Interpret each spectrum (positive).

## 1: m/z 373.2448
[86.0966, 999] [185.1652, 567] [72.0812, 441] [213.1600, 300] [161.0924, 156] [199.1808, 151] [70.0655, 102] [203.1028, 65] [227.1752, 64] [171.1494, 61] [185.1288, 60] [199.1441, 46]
Likely formula C17H32N4O5 ([M+H]+, ion C17H33N4O5+). (p = 0.98). Retention 1.2 min.
Structure candidates for C17H32N4O5 [M+H]+, most likely first: CCC(C)C(NC(=O)C(N)C(C)C)C(=O)NC(C)C(=O)NC(C)C(=O)O (in silico): 0.15; other: 0.85
Fragment ions: 70.0655: C4H8N+; 72.0812: C4H10N+; 86.0966: C5H12N+; 161.0924: C6H13N2O3+; 171.1494: C9H19N2O+; 185.1288: C9H17N2O2+ (C8H16N2O3 lost); 185.1652: C10H21N2O+ (C7H12N2O4 lost); 199.1441: C10H19N2O2+ (C7H14N2O3 lost); 199.1808: C11H23N2O+ (C6H10N2O4 lost); 203.1028: C8H15N2O4+ (C9H18N2O lost); 213.1600: C11H21N2O2+ (C6H12N2O3 lost); 227.1752: C12H23N2O2+ (C5H10N2O3 lost)

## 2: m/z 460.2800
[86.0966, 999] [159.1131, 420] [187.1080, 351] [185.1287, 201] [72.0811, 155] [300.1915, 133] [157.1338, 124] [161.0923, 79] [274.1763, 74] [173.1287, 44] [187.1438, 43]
Likely formula C20H37N5O7 ([M+H]+, ion C20H38N5O7+). (p = 0.95). Retention 1.6 min.
Structure candidates for C20H37N5O7 [M+H]+, most likely first: CCC(C)C(NC(=O)C(NC(=O)C(N)CO)C(C)C)C(=O)NC(C)C(=O)NC(C)C(=O)O (in silico): 0.11; other: 0.89
Fragment ions: 72.0811: C4H10N+; 86.0966: C5H12N+; 157.1338: C8H17N2O+; 159.1131: C7H15N2O2+; 161.0923: C6H13N2O3+; 173.1287: C8H17N2O2+; 185.1287: C9H17N2O2+; 187.1080: C8H15N2O3+; 187.1438: C9H19N2O2+; 274.1763: C12H24N3O4+ (C8H14N2O3 lost); 300.1915: C14H26N3O4+ (C6H12N2O3 lost)

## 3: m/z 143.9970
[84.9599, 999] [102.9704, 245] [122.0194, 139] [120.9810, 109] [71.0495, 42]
Not annotated. Retention 0.9 min.

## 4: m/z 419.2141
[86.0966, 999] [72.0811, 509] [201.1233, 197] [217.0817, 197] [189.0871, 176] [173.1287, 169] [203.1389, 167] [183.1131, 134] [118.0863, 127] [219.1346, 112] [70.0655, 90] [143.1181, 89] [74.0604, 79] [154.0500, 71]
Likely formula C17H30N4O8 ([M+H]+, ion C17H31N4O8+). (p = 0.93). Retention 0.7 min.
Fragment ions: 70.0655: C4H8N+; 72.0811: C4H10N+; 74.0604: C3H8NO+; 86.0966: C5H12N+; 118.0863: C5H12NO2+; 143.1181: C7H15N2O+; 154.0500: C7H8NO3+; 173.1287: C8H17N2O2+; 183.1131: C9H15N2O2+; 189.0871: C7H13N2O4+; 201.1233: C9H17N2O3+; 203.1389: C9H19N2O3+; 217.0817: C8H13N2O5+; 219.1346: C9H19N2O4+

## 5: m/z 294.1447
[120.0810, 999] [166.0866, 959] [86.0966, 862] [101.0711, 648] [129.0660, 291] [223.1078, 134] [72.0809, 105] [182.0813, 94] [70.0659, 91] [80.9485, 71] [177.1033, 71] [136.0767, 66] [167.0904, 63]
Likely formula C14H19N3O4 ([M+H]+, ion C14H20N3O4+). (p = 0.99). Retention 1.3 min.
Fragment ions: 70.0659: C4H8N+; 72.0809: C4H10N+; 86.0966: C5H12N+; 101.0711: C4H9N2O+ (C10H11NO3 lost); 120.0810: C8H10N+ (C6H10N2O4 lost); 129.0660: C5H9N2O2+ (C9H11NO2 lost); 136.0767: C8H10NO+ (C6H10N2O3 lost); 166.0866: C9H12NO2+ (C5H8N2O2 lost); 177.1033: C10H13N2O+ (C4H7NO3 lost); 182.0813: C9H12NO3+ (C5H8N2O lost); 223.1078: C11H15N2O3+ (C3H5NO lost)

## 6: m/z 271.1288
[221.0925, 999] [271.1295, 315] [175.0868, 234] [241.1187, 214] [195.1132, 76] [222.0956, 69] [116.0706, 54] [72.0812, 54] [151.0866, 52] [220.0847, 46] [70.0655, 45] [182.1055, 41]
Likely formula C12H18N2O5 ([M+H]+, ion C12H19N2O5+). (p = 0.79). Retention 0.6 min.
Fragment ions: 70.0655: C4H8N+; 72.0812: C4H10N+ (C8H9NO5 lost); 116.0706: C5H10NO2+ (C7H9NO3 lost); 151.0866: C8H11N2O+ (C4H8O4 lost); 175.0868: C10H11N2O+ (C2H8O4 lost); 195.1132: C10H15N2O2+ (C2H4O3 lost); 221.0925: C11H13N2O3+ (CH6O2 lost); 241.1187: C11H17N2O4+ (CH2O lost); 271.1295: C12H19N2O5+ (precursor)

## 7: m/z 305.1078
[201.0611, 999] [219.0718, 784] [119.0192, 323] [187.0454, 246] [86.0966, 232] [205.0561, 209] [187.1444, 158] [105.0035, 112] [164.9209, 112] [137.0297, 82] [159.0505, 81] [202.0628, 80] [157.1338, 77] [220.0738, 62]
Unknown. Retention 0.6 min.

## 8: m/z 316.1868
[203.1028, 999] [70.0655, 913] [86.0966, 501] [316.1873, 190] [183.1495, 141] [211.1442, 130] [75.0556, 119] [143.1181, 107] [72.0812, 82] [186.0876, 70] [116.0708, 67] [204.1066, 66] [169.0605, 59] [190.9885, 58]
Likely formula C14H25N3O5 ([M+H]+, ion C14H26N3O5+). (p = 0.97). Retention 0.7 min.
Fragment ions: 70.0655: C4H8N+; 72.0812: C4H10N+; 75.0556: C2H7N2O+; 86.0966: C5H12N+; 116.0708: C5H10NO2+; 143.1181: C7H15N2O+ (C7H11NO4 lost); 169.0605: C7H9N2O3+ (C7H17NO2 lost); 183.1495: C10H19N2O+ (C4H7NO4 lost); 186.0876: C7H12N3O3+ (C7H14O2 lost); 203.1028: C8H15N2O4+ (C6H11NO lost); 211.1442: C11H19N2O2+ (C3H7NO3 lost); 316.1873: C14H26N3O5+ (precursor)

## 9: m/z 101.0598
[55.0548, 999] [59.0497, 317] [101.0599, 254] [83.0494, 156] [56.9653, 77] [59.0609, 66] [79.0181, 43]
Likely formula C5H8O2 ([M+H]+, ion C5H9O2+). Class: Lactones. (p = 0.94). Retention 0.6 min.
Structure candidates for C5H8O2 [M+H]+, most likely first: 5-valerolactone, O=C1CCCCO1: 0.35; pent-2-enoic acid, CCC=CC(=O)O: 0.09; 4-ethyloxetan-2-one, CCC1CC(=O)O1: 0.05; other: 0.51
Fragment ions: 55.0548: C4H7+ (CH2O2 lost); 59.0497: C3H7O+ (C2H2O lost); 83.0494: C5H7O+ (H2O lost); 101.0599: C5H9O2+ (precursor)

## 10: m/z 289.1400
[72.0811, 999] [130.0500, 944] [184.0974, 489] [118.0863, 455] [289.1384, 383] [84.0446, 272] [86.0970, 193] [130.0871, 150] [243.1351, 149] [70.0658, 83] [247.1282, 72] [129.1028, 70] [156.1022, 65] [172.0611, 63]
Likely formula C12H20N2O6 ([M+H]+, ion C12H21N2O6+). Class: Carboxylic acids and derivatives. (p = 0.96). Retention 1.2 min.
Structure candidates for C12H20N2O6 [M+H]+, most likely first: CC(=O)NC(CCC(=O)NC(C(=O)O)C(C)C)C(=O)O (in silico): 0.22; other: 0.78
Fragment ions: 70.0658: C4H8N+; 72.0811: C4H10N+; 84.0446: C4H6NO+; 86.0970: C5H12N+; 118.0863: C5H12NO2+ (C7H9NO4 lost); 129.1028: C6H13N2O+ (C6H8O5 lost); 130.0500: C5H8NO3+ (C7H13NO3 lost); 130.0871: C6H12NO2+ (C6H9NO4 lost); 156.1022: C8H14NO2+ (C4H7NO4 lost); 172.0611: C7H10NO4+ (C5H11NO2 lost); 184.0974: C9H14NO3+ (C3H7NO3 lost); 243.1351: C11H19N2O4+ (CH2O2 lost); 247.1282: C10H19N2O5+ (C2H2O lost); 289.1384: C12H21N2O6+ (precursor)

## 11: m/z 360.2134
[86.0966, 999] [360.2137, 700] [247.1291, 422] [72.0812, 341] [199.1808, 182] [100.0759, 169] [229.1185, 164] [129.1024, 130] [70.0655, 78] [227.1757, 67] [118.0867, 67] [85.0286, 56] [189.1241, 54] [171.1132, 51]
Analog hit: Leu-Glu | CC(C)CC(N)C(=O)NC(CCC(=O)O)C(=O)O | [M+H]+ | delta +99.0684 | +C5H9NO. Ion C16H30N3O6+, neutral C16H29N3O6. The formula is firmer than the structure. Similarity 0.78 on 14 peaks. Retention 1.5 min.
Fragment ions: 70.0655: C4H8N+; 72.0812: C4H10N+; 85.0286: C4H5O2+; 86.0966: C5H12N+; 100.0759: C5H10NO+; 118.0867: C5H12NO2+; 129.1024: C6H13N2O+; 171.1132: C8H15N2O2+ (C8H15NO4 lost); 229.1185: C10H17N2O4+ (C6H13NO2 lost); 247.1291: C10H19N2O5+ (C6H11NO lost); 360.2137: C16H30N3O6+ (precursor)

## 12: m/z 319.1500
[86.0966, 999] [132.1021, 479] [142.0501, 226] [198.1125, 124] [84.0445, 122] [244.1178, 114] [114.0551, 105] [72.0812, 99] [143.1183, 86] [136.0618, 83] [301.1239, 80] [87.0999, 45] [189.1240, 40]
Likely formula C13H22N2O7 ([M+H]+, ion C13H23N2O7+). Class: Carboxylic acids and derivatives. (p = 0.95). Retention 1.1 min.
Fragment ions: 72.0812: C4H10N+; 84.0445: C4H6NO+; 86.0966: C5H12N+; 114.0551: C5H8NO2+; 132.1021: C6H14NO2+ (C7H9NO5 lost); 142.0501: C6H8NO3+ (C7H15NO4 lost); 143.1183: C7H15N2O+ (C6H8O6 lost); 189.1240: C8H17N2O3+ (C5H6O4 lost); 198.1125: C10H16NO3+ (C3H7NO4 lost); 244.1178: C11H18NO5+ (C2H5NO2 lost)

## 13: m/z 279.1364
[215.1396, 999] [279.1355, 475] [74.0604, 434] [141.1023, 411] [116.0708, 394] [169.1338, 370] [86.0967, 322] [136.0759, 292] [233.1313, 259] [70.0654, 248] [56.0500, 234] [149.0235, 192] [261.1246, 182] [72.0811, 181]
Likely formula C11H22N2O4S ([M+H]+, ion C11H23N2O4S+). Class: Carboxylic acids and derivatives. (p = 0.94). Retention 0.7 min.
Structure candidates for C11H22N2O4S [M+H]+, most likely first: CCC(C)C(NC(=O)C(N)CCS(C)=O)C(=O)O (in silico): 0.06; CC(C)CC(NC(=O)C(N)CCS(C)=O)C(=O)O (in silico): 0.05; Ile-Met(O), CCC(C)C(N)C(=O)NC(CC[S+](C)[O-])C(=O)O: 0.03; other: 0.86
Fragment ions: 56.0500: C3H6N+; 70.0654: C4H8N+; 72.0811: C4H10N+; 74.0604: C3H8NO+; 86.0967: C5H12N+ (C6H11NO4S lost); 116.0708: C5H10NO2+ (C6H13NO2S lost); 136.0759: C8H10NO+ (C3H13NO3S lost); 141.1023: C7H13N2O+ (C4H10O3S lost); 149.0235: C8H5O3+ (C3H18N2OS lost); 169.1338: C9H17N2O+ (C2H6O3S lost); 215.1396: C10H19N2O3+ (CH4OS lost); 233.1313: C10H21N2O2S+ (CH2O2 lost); 279.1355: C11H23N2O4S+ (precursor)

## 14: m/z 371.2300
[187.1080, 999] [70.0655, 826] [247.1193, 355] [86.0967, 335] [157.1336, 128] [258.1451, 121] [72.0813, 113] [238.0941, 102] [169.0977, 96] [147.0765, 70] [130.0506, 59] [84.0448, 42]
Likely formula C17H30N4O5 ([M+H]+, ion C17H31N4O5+). Class: Polypeptides. (p = 0.95). Retention 1.4 min.
Fragment ions: 70.0655: C4H8N+; 72.0813: C4H10N+; 84.0448: C4H6NO+; 86.0967: C5H12N+; 130.0506: C5H8NO3+; 147.0765: C5H11N2O3+; 157.1336: C8H17N2O+; 169.0977: C8H13N2O2+; 187.1080: C8H15N2O3+ (C9H16N2O2 lost); 238.0941: C11H14N2O4+•; 247.1193: C14H17NO3+•; 258.1451: C11H20N3O4+ (C6H11NO lost)

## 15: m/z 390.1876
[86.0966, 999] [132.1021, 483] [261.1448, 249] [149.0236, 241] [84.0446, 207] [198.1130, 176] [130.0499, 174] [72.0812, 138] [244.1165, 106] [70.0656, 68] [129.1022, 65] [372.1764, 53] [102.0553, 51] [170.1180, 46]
Likely formula C16H27N3O8 ([M+H]+, ion C16H28N3O8+). Class: Carboxylic acids and derivatives. (p = 0.98). Retention 1.4 min.
Structure candidates for C16H27N3O8 [M+H]+, most likely first: CC(C)CC(NC(=O)CCC(N)C(=O)O)C(=O)NC(CCC(=O)O)C(=O)O: 0.23; CC(C)CC(NC(=O)CCC(NC(=O)CCC(N)C(=O)O)C(=O)O)C(=O)O (in silico): 0.16; other: 0.61
Fragment ions: 70.0656: C4H8N+; 72.0812: C4H10N+; 84.0446: C4H6NO+; 86.0966: C5H12N+; 102.0553: C4H8NO2+; 129.1022: C6H13N2O+; 130.0499: C5H8NO3+; 132.1021: C6H14NO2+; 149.0236: C8H5O3+; 170.1180: C9H16NO2+; 198.1130: C10H16NO3+ (C6H12N2O5 lost); 261.1448: C11H21N2O5+ (C5H7NO3 lost); 372.1764: C16H26N3O7+ (H2O lost)

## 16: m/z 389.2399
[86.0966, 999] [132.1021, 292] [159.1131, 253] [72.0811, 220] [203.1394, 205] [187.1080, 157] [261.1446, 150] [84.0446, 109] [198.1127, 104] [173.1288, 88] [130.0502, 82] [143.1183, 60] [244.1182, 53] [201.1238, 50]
Likely formula C17H32N4O6 ([M+H]+, ion C17H33N4O6+). (p = 0.95). Retention 1.5 min.
Fragment ions: 72.0811: C4H10N+; 84.0446: C4H6NO+; 86.0966: C5H12N+; 130.0502: C5H8NO3+; 132.1021: C6H14NO2+; 143.1183: C7H15N2O+; 159.1131: C7H15N2O2+; 173.1288: C8H17N2O2+; 187.1080: C8H15N2O3+; 198.1127: C10H16NO3+ (C7H17N3O3 lost); 201.1238: C9H17N2O3+ (C8H16N2O3 lost); 203.1394: C9H19N2O3+ (C8H14N2O3 lost); 244.1182: C11H18NO5+ (C6H15N3O lost); 261.1446: C11H21N2O5+ (C6H12N2O lost)

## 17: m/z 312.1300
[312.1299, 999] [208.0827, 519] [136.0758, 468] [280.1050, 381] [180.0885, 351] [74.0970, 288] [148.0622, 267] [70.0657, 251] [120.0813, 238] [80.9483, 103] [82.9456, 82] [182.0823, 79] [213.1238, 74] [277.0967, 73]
Likely formula C12H17N5O5 ([M+H]+, ion C12H18N5O5+). Class: Purine nucleosides. (p = 0.93). Retention 0.9 min.
Structure candidates for C12H17N5O5 [M+H]+, most likely first: COCNc1ncnc2c1ncn2C1OC(CO)C(O)C1O: 0.48; other: 0.52
Fragment ions: 70.0657: C4H8N+; 74.0970: C4H12N+; 120.0813: C8H10N+ (C4H8N4O5 lost); 136.0758: C8H10NO+ (C4H8N4O4 lost); 148.0622: C6H6N5+ (C6H12O5 lost); 180.0885: C7H10N5O+ (C5H8O4 lost); 182.0823: C9H12NO3+ (C3H6N4O2 lost); 208.0827: C8H10N5O2+ (C4H8O3 lost); 213.1238: C10H17N2O3+ (C2HN3O2 lost); 280.1050: C11H14N5O4+ (CH4O lost); 312.1299: C12H18N5O5+ (precursor)

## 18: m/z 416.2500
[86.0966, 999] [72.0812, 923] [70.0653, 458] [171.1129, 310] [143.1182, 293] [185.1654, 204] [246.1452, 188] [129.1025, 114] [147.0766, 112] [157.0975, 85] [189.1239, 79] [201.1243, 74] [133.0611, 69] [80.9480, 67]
Likely formula C18H33N5O6 ([M+H]+, ion C18H34N5O6+). (p = 0.97). Retention 1.1 min.
Fragment ions: 70.0653: C4H8N+; 72.0812: C4H10N+; 86.0966: C5H12N+; 129.1025: C6H13N2O+; 133.0611: C4H9N2O3+; 143.1182: C7H15N2O+; 147.0766: C5H11N2O3+; 157.0975: C7H13N2O2+; 171.1129: C8H15N2O2+; 185.1654: C10H21N2O+; 189.1239: C8H17N2O3+; 201.1243: C9H17N2O3+; 246.1452: C10H20N3O4+ (C8H14N2O2 lost)

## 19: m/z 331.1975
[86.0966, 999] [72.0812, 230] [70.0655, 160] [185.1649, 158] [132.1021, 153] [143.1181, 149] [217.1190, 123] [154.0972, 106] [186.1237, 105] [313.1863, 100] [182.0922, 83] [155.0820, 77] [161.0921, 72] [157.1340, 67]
Likely formula C14H26N4O5 ([M+H]+, ion C14H27N4O5+). (p = 0.96). Retention 0.8 min.
Fragment ions: 70.0655: C4H8N+; 72.0812: C4H10N+; 86.0966: C5H12N+; 132.1021: C6H14NO2+ (C8H13N3O3 lost); 143.1181: C7H15N2O+ (C7H12N2O4 lost); 154.0972: C7H12N3O+ (C7H15NO4 lost); 155.0820: C7H11N2O2+ (C7H16N2O3 lost); 157.1340: C8H17N2O+ (C6H10N2O4 lost); 161.0921: C6H13N2O3+ (C8H14N2O2 lost); 182.0922: C8H12N3O2+ (C6H15NO3 lost); 185.1649: C10H21N2O+ (C4H6N2O4 lost); 186.1237: C8H16N3O2+ (C6H11NO3 lost); 217.1190: C9H17N2O4+ (C5H10N2O lost); 313.1863: C14H25N4O4+ (H2O lost)

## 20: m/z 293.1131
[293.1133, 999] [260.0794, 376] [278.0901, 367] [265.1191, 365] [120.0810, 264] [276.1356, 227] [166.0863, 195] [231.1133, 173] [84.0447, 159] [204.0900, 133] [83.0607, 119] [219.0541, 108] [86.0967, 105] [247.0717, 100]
Ion formula probably C14H17N2O5+. (p = 0.66). Retention 0.9 min.
Fragment ions: 83.0607: C4H7N2+; 84.0447: C4H6NO+; 86.0967: C5H12N+; 120.0810: C8H10N+ (C6H7NO5 lost); 166.0863: C9H12NO2+ (C5H5NO3 lost); 204.0900: C11H12N2O2+•; 219.0541: C11H9NO4+•; 231.1133: C13H15N2O2+ (CH2O3 lost); 247.0717: C12H11N2O4+ (C2H6O lost); 260.0794: C13H12N2O4+•; 265.1191: C13H17N2O4+ (CO lost); 278.0901: C13H14N2O5+•; 293.1133: C14H17N2O5+ (precursor)

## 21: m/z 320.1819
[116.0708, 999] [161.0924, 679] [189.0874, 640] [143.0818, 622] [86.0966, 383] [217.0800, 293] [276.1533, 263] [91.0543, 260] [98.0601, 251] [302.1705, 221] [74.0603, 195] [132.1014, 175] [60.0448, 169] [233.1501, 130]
Likely formula C13H25N3O6 ([M+H]+, ion C13H26N3O6+). (p = 0.96). Retention 0.8 min.
Structure candidates for C13H25N3O6 [M+H]+, most likely first: Ser-Thr-Ile, CCC(C)C(NC(=O)C(NC(=O)C(N)CO)C(C)O)C(=O)O: 0.10; Ser-Thr-Leu, CC(C)CC(NC(=O)C(NC(=O)C(N)CO)C(C)O)C(=O)O: 0.10; other: 0.80
Fragment ions: 60.0448: C2H6NO+; 74.0603: C3H8NO+; 86.0966: C5H12N+; 91.0543: C7H7+; 98.0601: C5H8NO+; 116.0708: C5H10NO2+; 132.1014: C6H14NO2+ (C7H12N2O4 lost); 143.0818: C6H11N2O2+ (C7H15NO4 lost); 161.0924: C6H13N2O3+ (C7H13NO3 lost); 189.0874: C7H13N2O4+ (C6H13NO2 lost); 233.1501: C10H21N2O4+ (C3H5NO2 lost); 302.1705: C13H24N3O5+ (H2O lost)

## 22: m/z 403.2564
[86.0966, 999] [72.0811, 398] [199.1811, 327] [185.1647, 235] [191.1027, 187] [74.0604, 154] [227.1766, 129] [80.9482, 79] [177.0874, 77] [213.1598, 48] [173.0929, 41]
Likely formula C18H34N4O6 ([M+H]+, ion C18H35N4O6+). (p = 0.94). Retention 1.3 min.
Fragment ions: 72.0811: C4H10N+; 74.0604: C3H8NO+; 86.0966: C5H12N+; 173.0929: C7H13N2O3+; 177.0874: C6H13N2O4+; 185.1647: C10H21N2O+; 191.1027: C7H15N2O4+; 199.1811: C11H23N2O+; 213.1598: C11H21N2O2+ (C7H14N2O4 lost); 227.1766: C12H23N2O2+ (C6H12N2O4 lost)

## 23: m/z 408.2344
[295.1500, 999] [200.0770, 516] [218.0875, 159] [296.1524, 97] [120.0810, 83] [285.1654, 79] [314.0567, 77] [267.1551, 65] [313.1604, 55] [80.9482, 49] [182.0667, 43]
No confident match or formula. Retention 1.0 min.

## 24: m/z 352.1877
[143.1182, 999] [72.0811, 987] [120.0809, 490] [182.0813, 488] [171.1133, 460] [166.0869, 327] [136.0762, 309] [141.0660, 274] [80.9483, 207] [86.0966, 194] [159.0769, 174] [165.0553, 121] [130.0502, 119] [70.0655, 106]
Likely formula C17H25N3O5 ([M+H]+, ion C17H26N3O5+). Class: Polypeptides. (p = 0.95). Retention 1.3 min.
Structure candidates for C17H25N3O5 [M+H]+, most likely first: Ala-Val-Tyr, CC(N)C(=O)NC(C(=O)NC(Cc1ccc(O)cc1)C(=O)O)C(C)C: 0.51; Val-Ala-Tyr, CC(NC(=O)C(N)C(C)C)C(=O)NC(Cc1ccc(O)cc1)C(=O)O: 0.10; Gly-Leu-Tyr, CC(C)CC(NC(=O)CN)C(=O)NC(Cc1ccc(O)cc1)C(=O)O: 0.08; other: 0.31
Fragment ions: 70.0655: C4H8N+; 72.0811: C4H10N+; 86.0966: C5H12N+; 120.0809: C8H10N+; 130.0502: C5H8NO3+; 136.0762: C8H10NO+; 141.0660: C6H9N2O2+; 143.1182: C7H15N2O+; 159.0769: C6H11N2O3+ (C11H15NO2 lost); 165.0553: C9H9O3+ (C8H17N3O2 lost); 166.0869: C9H12NO2+ (C8H14N2O3 lost); 171.1133: C8H15N2O2+ (C9H11NO3 lost); 182.0813: C9H12NO3+ (C8H14N2O2 lost)

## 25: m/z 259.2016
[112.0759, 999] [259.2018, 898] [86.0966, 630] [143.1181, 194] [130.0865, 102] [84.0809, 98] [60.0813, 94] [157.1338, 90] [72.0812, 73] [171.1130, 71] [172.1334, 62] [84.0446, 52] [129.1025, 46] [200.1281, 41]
The ion is C13H27N2O3+. (p = 1.00). Retention 0.5 min.
Fragment ions: 60.0813: C3H10N+ (C10H17NO3 lost); 72.0812: C4H10N+ (C9H17NO3 lost); 84.0446: C4H6NO+ (C9H21NO2 lost); 84.0809: C5H10N+ (C8H17NO3 lost); 86.0966: C5H12N+ (C8H15NO3 lost); 112.0759: C6H10NO+ (C7H17NO2 lost); 129.1025: C6H13N2O+ (C7H14O2 lost); 130.0865: C6H12NO2+ (C7H15NO lost); 143.1181: C7H15N2O+ (C6H12O2 lost); 157.1338: C8H17N2O+ (C5H10O2 lost); 171.1130: C8H15N2O2+ (C5H12O lost); 172.1334: C9H18NO2+ (C4H9NO lost); 200.1281: C10H18NO3+ (C3H9N lost); 259.2018: C13H27N2O3+ (precursor)

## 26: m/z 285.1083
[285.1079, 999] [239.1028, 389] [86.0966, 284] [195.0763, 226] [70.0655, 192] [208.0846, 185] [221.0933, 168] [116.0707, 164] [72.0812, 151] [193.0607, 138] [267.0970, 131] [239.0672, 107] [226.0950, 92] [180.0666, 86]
Likely formula C12H16N2O6 ([M+H]+, ion C12H17N2O6+). Class: Carboxylic acids and derivatives. (p = 0.96). Retention 1.6 min.
Structure candidates for C12H16N2O6 [M+H]+, most likely first: O=C(O)CC1=C(NCCO)C(=O)C=C(NCCO)C1=O (in silico): 0.05; COC1=C(NCC(=O)O)C=C(CO)CC1=NCC(=O)O (in silico): 0.04; O=C(O)C1=CC(=CC=NCC(O)CO)CC(C(=O)O)N1 (in silico): 0.03; COC1=CCC(=NC(CO)C(=O)O)C=C1NCC(=O)O (in silico): 0.03; other: 0.85
Fragment ions: 70.0655: C4H8N+; 72.0812: C4H10N+; 86.0966: C5H12N+ (C7H5NO6 lost); 116.0707: C5H10NO2+ (C7H7NO4 lost); 180.0666: C9H10NO3+ (C3H7NO3 lost); 193.0607: C9H9N2O3+ (C3H8O3 lost); 195.0763: C9H11N2O3+ (C3H6O3 lost); 208.0846: C10H12N2O3+•; 221.0933: C11H13N2O3+ (CH2O2 + H2O lost); 226.0950: C10H14N2O4+•; 239.0672: C10H11N2O5+ (C2H6O lost); 239.1028: C11H15N2O4+ (CH2O2 lost); 267.0970: C12H15N2O5+ (H2O lost); 285.1079: C12H17N2O6+ (precursor)

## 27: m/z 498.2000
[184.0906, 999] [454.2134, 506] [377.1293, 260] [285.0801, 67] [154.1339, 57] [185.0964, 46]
Unassigned. Retention 0.9 min.

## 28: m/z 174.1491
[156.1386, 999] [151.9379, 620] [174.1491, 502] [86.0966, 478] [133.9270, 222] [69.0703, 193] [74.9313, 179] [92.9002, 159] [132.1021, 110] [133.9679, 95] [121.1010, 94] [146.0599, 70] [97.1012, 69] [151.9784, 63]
The ion is C9H20NO2+. (p = 0.99). Retention 1.6 min.
Fragment ions: 69.0703: C5H9+ (C4H11NO2 lost); 86.0966: C5H12N+ (C4H8O2 lost); 97.1012: C7H13+ (C2H7NO2 lost); 121.1010: C9H13+ (2 H2O + NH3 lost); 132.1021: C6H14NO2+ (C3H6 lost); 156.1386: C9H18NO+ (H2O lost); 174.1491: C9H20NO2+ (precursor)

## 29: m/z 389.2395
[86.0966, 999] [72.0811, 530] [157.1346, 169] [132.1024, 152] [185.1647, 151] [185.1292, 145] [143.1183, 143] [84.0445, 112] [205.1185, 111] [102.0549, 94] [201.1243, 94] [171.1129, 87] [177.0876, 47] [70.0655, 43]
Likely formula C17H32N4O6 ([M+H]+, ion C17H33N4O6+). Class: Polypeptides. (p = 0.92). Retention 1.1 min.
Fragment ions: 70.0655: C4H8N+; 72.0811: C4H10N+; 84.0445: C4H6NO+; 86.0966: C5H12N+; 102.0549: C4H8NO2+; 132.1024: C6H14NO2+; 143.1183: C7H15N2O+; 157.1346: C8H17N2O+; 171.1129: C8H15N2O2+; 177.0876: C6H13N2O4+; 185.1292: C9H17N2O2+; 185.1647: C10H21N2O+; 201.1243: C9H17N2O3+ (C8H16N2O3 lost); 205.1185: C8H17N2O4+ (C9H16N2O2 lost)

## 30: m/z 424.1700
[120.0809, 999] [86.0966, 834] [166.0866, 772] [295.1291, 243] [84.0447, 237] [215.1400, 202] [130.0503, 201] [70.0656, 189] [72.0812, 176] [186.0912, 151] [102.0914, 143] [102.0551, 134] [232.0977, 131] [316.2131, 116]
Likely formula C19H25N3O8 ([M+H]+, ion C19H26N3O8+). (p = 0.92). Retention 1.7 min.
Structure candidates for C19H25N3O8 [M+H]+, most likely first: NC(CCC(=O)NC(CCC(=O)NC(Cc1ccccc1)C(=O)O)C(=O)O)C(=O)O (in silico): 0.17; NC(CCC(=O)NC(CCC(=O)O)C(=O)NC(Cc1ccccc1)C(=O)O)C(=O)O (in silico): 0.03; other: 0.80
Fragment ions: 70.0656: C4H8N+; 72.0812: C4H10N+; 84.0447: C4H6NO+; 86.0966: C5H12N+; 102.0551: C4H8NO2+; 102.0914: C5H12NO+; 120.0809: C8H10N+; 130.0503: C5H8NO3+; 166.0866: C9H12NO2+; 186.0912: C12H12NO+; 215.1400: C10H19N2O3+; 232.0977: C13H14NO3+ (C6H12N2O5 lost); 295.1291: C14H19N2O5+ (C5H7NO3 lost)

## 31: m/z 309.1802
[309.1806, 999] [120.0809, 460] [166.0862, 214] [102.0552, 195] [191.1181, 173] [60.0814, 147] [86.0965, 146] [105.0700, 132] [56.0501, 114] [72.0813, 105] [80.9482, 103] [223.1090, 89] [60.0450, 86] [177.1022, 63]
The ion is C16H25N2O4+. (p = 0.99). Retention 1.1 min.
Fragment ions: 56.0501: C3H6N+; 60.0450: C2H6NO+; 60.0814: C3H10N+; 72.0813: C4H10N+; 86.0965: C5H12N+; 102.0552: C4H8NO2+; 105.0700: C8H9+; 120.0809: C8H10N+ (C8H15NO4 lost); 166.0862: C9H12NO2+ (C7H13NO2 lost); 177.1022: C10H13N2O+ (C6H12O3 lost); 191.1181: C11H15N2O+ (C5H10O3 lost); 223.1090: C11H15N2O3+ (C5H10O lost); 309.1806: C16H25N2O4+ (precursor)

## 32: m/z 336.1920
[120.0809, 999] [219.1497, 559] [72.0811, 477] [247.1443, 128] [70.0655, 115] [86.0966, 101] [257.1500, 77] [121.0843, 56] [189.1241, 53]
Likely formula C17H25N3O4 ([M+H]+, ion C17H26N3O4+). (p = 1.00). Retention 1.5 min.
Structure candidates for C17H25N3O4 [M+H]+, most likely first: Phe-Val-Ala, CC(NC(=O)C(NC(=O)C(N)Cc1ccccc1)C(C)C)C(=O)O: 0.45; Phe-Ala-Val, CC(NC(=O)C(N)Cc1ccccc1)C(=O)NC(C(=O)O)C(C)C: 0.08; other: 0.47
Fragment ions: 70.0655: C4H8N+; 72.0811: C4H10N+; 86.0966: C5H12N+; 120.0809: C8H10N+; 189.1241: C8H17N2O3+ (C9H9NO lost); 219.1497: C13H19N2O+ (C4H7NO3 lost); 247.1443: C14H19N2O2+ (C3H7NO2 lost); 257.1500: C12H21N2O4+ (C5H5N lost)

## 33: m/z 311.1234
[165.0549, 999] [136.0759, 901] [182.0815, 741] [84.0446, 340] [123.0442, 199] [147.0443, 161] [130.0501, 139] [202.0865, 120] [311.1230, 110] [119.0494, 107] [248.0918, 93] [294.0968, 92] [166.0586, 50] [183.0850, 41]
[M+H]+ of Glutamyltyrosine (C14H18N2O6); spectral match. NC(CCC(O)=NC(Cc1ccc(O)cc1)C(=O)O)C(=O)O. (Carboxylic acids and derivatives). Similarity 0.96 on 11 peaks. Retention 0.5 min.
Fragment ions: 84.0446: C4H6NO+; 119.0494: C8H7O+ (C6H12N2O5 lost); 123.0442: C7H7O2+ (C7H12N2O4 lost); 130.0501: C5H8NO3+ (C9H11NO3 lost); 136.0759: C8H10NO+ tyrosine immonium; 147.0443: C9H7O2+ (C5H12N2O4 lost); 165.0549: C9H9O3+ (piece *C(Cc1ccc(O)cc1)C(=O)O); 182.0815: C9H12NO3+ (C5H7NO3 lost); 202.0865: C12H12NO2+ (C2H7NO4 lost); 248.0918: C13H14NO4+ (CH5NO2 lost); 294.0968: C14H16NO6+ (NH3 lost); 311.1230: C14H19N2O6+ (precursor)

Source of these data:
Source given for the study: environmental samples
Acquired on: Q Exactive
Preparation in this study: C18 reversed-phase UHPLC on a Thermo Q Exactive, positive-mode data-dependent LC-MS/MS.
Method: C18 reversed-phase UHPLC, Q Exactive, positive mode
Data set: EMP 500 Metabolomics
Repository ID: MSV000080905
